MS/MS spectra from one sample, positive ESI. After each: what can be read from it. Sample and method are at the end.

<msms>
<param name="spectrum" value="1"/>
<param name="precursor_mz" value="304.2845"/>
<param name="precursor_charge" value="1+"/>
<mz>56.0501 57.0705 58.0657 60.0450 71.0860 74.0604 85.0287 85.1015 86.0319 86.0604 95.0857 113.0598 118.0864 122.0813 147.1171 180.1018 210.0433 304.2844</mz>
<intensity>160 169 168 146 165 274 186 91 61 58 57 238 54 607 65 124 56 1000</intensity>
<ion>"C3H6N+" "C4H9+" "C3H8N+" "C2H6NO+" "C5H11+" "C3H8NO+" "C4H5O2+" "C6H13+" "" "C4H8NO+" "C7H11+" "C6H9O2+" "C5H12NO2+" "C4H12NO3+" "C11H15+" "" "" "C17H38NO3+ (precursor)"</ion>
</msms>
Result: The ion is C17H38NO3+. Confidence 0.92. It comes off at 281 s.
Chance of each structure for C17H38NO3 [M]+: CCCCCCCCCCCCC[N+](O)(CCO)CCO (in silico): 13%; not listed: 87%

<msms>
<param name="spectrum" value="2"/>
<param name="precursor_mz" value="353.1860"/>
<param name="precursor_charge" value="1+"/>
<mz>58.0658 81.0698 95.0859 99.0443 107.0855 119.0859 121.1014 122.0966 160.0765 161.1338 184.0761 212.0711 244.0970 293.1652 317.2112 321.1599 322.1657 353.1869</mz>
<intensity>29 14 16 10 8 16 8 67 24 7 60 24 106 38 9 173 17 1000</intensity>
<ion>"C3H8N+" "" "" "" "" "" "" "C8H12N+" "C10H10NO+" "" "C12H10NO+" "C13H10NO2+" "C14H14NO3+" "C19H21N2O+" "" "C20H21N2O2+" "" "C21H25N2O3+ (precursor)"</ion>
</msms>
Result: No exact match. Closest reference: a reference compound, COC(=O)C12CC3CC(C(C)O)C1N(CCc1c2[nH]c2ccccc12)C3 ([M+H-H2O]+ 337.1911), shifted by +15.9949 (+O). That gives C21H25N2O3+. The link is tentative. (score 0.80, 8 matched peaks). It comes off at 284 s.

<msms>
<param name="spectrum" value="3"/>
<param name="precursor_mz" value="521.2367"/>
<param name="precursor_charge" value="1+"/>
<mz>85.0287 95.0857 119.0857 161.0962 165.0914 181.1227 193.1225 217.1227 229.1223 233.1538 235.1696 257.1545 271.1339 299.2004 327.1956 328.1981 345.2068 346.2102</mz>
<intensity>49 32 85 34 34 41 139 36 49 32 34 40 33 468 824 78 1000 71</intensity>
<ion>"C4H5O2+" "" "C9H11+" "" "" "C11H17O2+" "C12H17O2+" "" "C15H17O2+" "" "" "" "" "C20H27O2+" "C21H27O3+" "" "C21H29O4+" ""</ion>
</msms>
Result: C27H37O10+; most likely C27H36O10 as [M+H]+. No structure assigned. Confidence 0.94. It comes off at 292 s.
Chance of each structure for C27H36O10 [M+H]+: CCCCCc1cc(O)c2c(c1)OC(C)(C)C1CCC(C(=O)OC3OC(C(=O)O)C(O)C(O)C3O)=CC21: 42%; CCCCCc1cc(OC2OC(C(=O)O)C(O)C(O)C2O)c2c(c1)OC(C)(C)C1CCC(C(=O)O)=CC21: 5%; not listed: 53%

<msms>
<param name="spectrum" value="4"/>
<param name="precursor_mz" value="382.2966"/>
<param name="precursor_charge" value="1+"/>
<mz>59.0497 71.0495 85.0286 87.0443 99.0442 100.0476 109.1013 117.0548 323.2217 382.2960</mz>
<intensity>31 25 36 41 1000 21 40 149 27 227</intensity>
<ion>"" "" "" "C4H7O2+" "C5H7O2+" "" "C8H13+" "C5H9O3+" "" "C22H40NO4+ (precursor)"</ion>
</msms>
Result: The ion is C22H40NO4+. Confidence 1.00. It comes off at 292 s.

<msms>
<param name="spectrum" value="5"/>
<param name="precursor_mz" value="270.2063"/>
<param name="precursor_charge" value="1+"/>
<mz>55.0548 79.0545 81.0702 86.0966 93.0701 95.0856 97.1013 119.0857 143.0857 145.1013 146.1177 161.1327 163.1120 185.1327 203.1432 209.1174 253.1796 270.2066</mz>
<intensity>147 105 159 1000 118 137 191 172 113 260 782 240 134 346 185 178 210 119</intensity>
<ion>"C4H7+" "C6H7+" "C6H9+" "C5H12N+" "C7H9+" "C7H11+" "C7H13+" "C9H11+" "C11H11+" "C11H13+" "C7H16NO2+" "C12H17+" "" "C14H17+" "C14H19O+" "" "C15H25O3+" "C15H28NO3+ (precursor)"</ion>
</msms>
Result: The ion is C15H28NO3+. Class: Carboxylic acids and derivatives. Confidence 1.00. It comes off at 295 s.

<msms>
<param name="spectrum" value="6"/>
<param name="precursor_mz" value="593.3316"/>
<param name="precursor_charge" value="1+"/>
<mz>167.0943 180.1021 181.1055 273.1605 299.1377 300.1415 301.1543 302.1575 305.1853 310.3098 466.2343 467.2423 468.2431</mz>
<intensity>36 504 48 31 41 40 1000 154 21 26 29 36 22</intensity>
<ion>"" "C10H14NO2+" "" "" "C17H19N2O3+" "" "C17H21N2O3+" "" "" "" "" "" ""</ion>
</msms>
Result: C33H45N4O6+; most likely C33H44N4O6 as [M+H]+. No structure assigned. Confidence 0.99. It comes off at 323 s.
Chance of each structure for C33H44N4O6 [M+H]+: Urobilinogen, CCC1=C(C)C(Cc2[nH]c(Cc3[nH]c(CC4NC(=O)C(C)=C4CC)c(C)c3CCC(=O)O)c(CCC(=O)O)c2C)NC1=O: 30%; not listed: 70%

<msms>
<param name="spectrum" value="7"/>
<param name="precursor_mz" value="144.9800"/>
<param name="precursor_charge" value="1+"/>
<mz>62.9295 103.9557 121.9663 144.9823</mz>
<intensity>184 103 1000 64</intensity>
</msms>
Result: Unknown. It comes off at 351 s.

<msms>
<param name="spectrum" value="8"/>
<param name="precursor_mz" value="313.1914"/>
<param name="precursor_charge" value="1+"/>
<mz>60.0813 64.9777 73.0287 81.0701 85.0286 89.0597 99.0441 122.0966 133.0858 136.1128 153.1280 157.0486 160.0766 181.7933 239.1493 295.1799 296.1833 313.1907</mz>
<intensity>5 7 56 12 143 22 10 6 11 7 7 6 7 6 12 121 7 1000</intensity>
<ion>"" "" "C3H5O2+" "C6H9+" "C4H5O2+" "" "C5H7O2+" "C8H12N+" "" "C9H14N+" "C10H17O+" "" "C10H10NO+" "" "" "C19H23N2O+" "" "C19H25N2O2+ (precursor)"</ion>
</msms>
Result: The ion is C19H25N2O2+. Confidence 0.96. It comes off at 362 s.

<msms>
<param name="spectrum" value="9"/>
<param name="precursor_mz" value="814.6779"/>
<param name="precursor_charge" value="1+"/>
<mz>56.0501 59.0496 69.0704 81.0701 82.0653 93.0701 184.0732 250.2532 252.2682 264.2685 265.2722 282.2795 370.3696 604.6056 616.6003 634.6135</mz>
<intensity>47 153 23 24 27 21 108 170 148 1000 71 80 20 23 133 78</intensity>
<ion>"C3H6N+" "C3H7O+" "" "" "" "" "C9H12O4+•" "C17H32N+" "C17H34N+" "C18H34N+" "" "C18H36NO+" "" "" "C41H78NO2+" "C41H80NO3+"</ion>
</msms>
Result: C47H92NO9+; most likely C47H91NO9 as [M+H]+. No structure assigned. Class: Sphingolipids. Confidence 0.93. It comes off at 379 s.

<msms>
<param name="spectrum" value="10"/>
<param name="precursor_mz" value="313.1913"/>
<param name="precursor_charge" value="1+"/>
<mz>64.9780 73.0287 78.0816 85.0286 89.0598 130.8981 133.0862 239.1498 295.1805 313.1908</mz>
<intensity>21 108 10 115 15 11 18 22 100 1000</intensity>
<ion>"" "C3H5O2+" "" "C4H5O2+" "" "" "" "" "C19H23N2O+" "C19H25N2O2+ (precursor)"</ion>
</msms>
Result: The ion is C19H25N2O2+. Confidence 0.96. It comes off at 397 s.

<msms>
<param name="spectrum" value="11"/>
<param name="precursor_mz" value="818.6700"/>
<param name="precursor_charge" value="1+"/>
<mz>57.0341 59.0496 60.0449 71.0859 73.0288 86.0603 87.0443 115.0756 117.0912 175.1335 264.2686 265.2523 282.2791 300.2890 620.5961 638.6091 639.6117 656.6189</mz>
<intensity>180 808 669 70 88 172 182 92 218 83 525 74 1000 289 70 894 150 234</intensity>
<ion>"C3H5O+" "C3H7O+" "C2H6NO+" "C5H11+" "C3H5O2+" "C4H8NO+" "C4H7O2+" "C6H11O2+" "C6H13O2+" "C9H19O3+" "C18H34N+" "C18H33O+" "C18H36NO+" "C18H38NO2+" "C40H78NO3+" "C40H80NO4+" "" "C40H82NO5+"</ion>
</msms>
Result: C46H92NO10+; most likely C46H91NO10 as [M+H]+. No structure assigned. Confidence 0.98. It comes off at 406 s.

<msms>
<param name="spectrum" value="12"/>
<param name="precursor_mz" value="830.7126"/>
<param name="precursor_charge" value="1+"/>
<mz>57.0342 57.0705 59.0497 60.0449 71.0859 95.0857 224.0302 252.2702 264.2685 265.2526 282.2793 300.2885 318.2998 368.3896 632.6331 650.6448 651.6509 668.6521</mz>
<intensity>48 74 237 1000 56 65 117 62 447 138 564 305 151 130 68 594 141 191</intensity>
<ion>"C3H5O+" "C4H9+" "C3H7O+" "C2H6NO+" "C5H11+" "C7H11+" "" "C17H34N+" "C18H34N+" "C18H33O+" "C18H36NO+" "C18H38NO2+" "C18H40NO3+" "C24H50NO+" "C42H82NO2+" "C42H84NO3+" "" "C42H86NO4+"</ion>
</msms>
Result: C48H96NO9+; most likely C48H95NO9 as [M+H]+. No structure assigned. Confidence 0.93. It comes off at 434 s.

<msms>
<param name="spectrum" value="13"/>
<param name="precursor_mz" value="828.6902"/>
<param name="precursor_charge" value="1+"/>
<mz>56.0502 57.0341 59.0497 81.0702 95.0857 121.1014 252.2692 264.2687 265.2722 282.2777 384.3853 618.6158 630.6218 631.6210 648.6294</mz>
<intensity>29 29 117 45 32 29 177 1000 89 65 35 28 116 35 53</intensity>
<ion>"" "" "C3H7O+" "C6H9+" "" "" "C17H34N+" "C18H34N+" "" "" "" "" "C42H80NO2+" "" "C42H82NO3+"</ion>
</msms>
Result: [M+H]+ of HexCer 42:1;O3, C48H93NO9. Confidence 0.96. It comes off at 455 s.

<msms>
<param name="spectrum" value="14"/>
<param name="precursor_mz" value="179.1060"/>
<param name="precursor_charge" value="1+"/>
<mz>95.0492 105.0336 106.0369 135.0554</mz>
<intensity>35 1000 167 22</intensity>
<ion>"" "C7H5O+" "" ""</ion>
</msms>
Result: C11H15O2+; most likely C11H14O2 as [M+H]+. No structure assigned. Confidence 0.99. It comes off at 514 s.

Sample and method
Sample origin: Homo sapiens
Acquired on: Q Exactive
Method: C18 positive ESI, Q Exactive
Material: urine
Clinical group: healthy
Extract: methanol
Dataset: Amerindians UrbanizationGradient
Keywords: feces, urine, skin, urban
